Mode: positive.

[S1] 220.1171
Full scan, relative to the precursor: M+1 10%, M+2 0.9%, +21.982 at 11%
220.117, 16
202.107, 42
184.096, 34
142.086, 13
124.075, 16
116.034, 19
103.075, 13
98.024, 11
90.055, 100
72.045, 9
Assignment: Neutral losses: H2O (water) to 202.107. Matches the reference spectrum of pantothenic acid. Formula C9H17NO5, ion [M+H]+, structure CC(C)(CO)C(O)C(=O)NCCC(=O)O. Retention 178 s. Energy setting: 35.

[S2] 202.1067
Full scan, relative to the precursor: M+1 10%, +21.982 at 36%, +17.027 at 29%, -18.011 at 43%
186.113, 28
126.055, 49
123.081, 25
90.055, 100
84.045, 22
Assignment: The ion is C9H16NO4+. Retention 187 s. Energy setting: 35.

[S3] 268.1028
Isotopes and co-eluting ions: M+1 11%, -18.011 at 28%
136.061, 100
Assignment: The ion is C10H14N5O4+. Retention 191 s. Energy setting: 35.
Chance of each structure for C10H13N5O4 [M+H]+: Adenosine, Nc1ncnc2c1ncn2C1OC(CO)C(O)C1O: 27%; something else: 73%

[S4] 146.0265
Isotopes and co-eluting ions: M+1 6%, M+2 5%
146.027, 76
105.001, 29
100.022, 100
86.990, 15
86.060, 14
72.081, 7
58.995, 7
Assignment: Fragment formulas: 105.001 C3H5O2S+, 100.022 C4H6NS+, 86.990 C3H3OS+. The ion is C5H8NO2S+. Class: Carboxylic acids and derivatives. Retention 198 s. Energy setting: 35.

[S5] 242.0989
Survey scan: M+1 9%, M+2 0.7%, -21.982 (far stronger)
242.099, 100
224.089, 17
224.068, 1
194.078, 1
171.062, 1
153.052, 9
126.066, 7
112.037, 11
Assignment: pantothenic acid, C9H17NO5, [M+Na]+, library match (level 2). SMILES CC(C)(CO)C(O)C(=O)NCCC(=O)O. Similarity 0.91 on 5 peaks. Retention 204 s. Energy setting: 35.

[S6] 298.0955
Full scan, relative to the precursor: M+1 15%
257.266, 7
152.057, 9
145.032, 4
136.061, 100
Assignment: Main product ions: 152.057 C5H6N5O+, 136.061 C5H6N5+. [M+H]+ of C11H15N5O3S: 5'-methylthioadenosine, CSCC1OC(n2cnc3c(N)ncnc32)C(O)C1O. Class: 5'-deoxyribonucleosides. Retention 211 s. Energy setting: 35.
Chance of each structure for C11H15N5O3S [M+H]+: 5'-methylthioadenosine, CSCC1OC(n2cnc3c(N)ncnc32)C(O)C1O: 94%; something else: 6%

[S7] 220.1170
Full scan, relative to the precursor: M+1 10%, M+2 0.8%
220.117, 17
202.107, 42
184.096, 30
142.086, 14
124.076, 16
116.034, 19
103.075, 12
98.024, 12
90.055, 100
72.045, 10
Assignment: C9H17NO5, seen as [M+H]+. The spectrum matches pantothenic acid, CC(C)(CO)C(O)C(=O)NCCC(=O)O (MSI level 2). Retention 211 s. Energy setting: 35.

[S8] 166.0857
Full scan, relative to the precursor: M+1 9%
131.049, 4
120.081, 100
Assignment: Putatively Phenylalanine (C9H11NO2, [M+H]+): NC(Cc1ccccc1)C(=O)O. Retention 211 s. Energy setting: 35.

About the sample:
Source: Mus musculus
Instrument: Thermo Q Exactive Orbitrap
Health: normal pregnancy (euglycemic)
Time: embryonic day 18
Genotype: wild type dam
Treatment: 13C-glucose infusion of dam for 3 hours
Material: fetal brain
Run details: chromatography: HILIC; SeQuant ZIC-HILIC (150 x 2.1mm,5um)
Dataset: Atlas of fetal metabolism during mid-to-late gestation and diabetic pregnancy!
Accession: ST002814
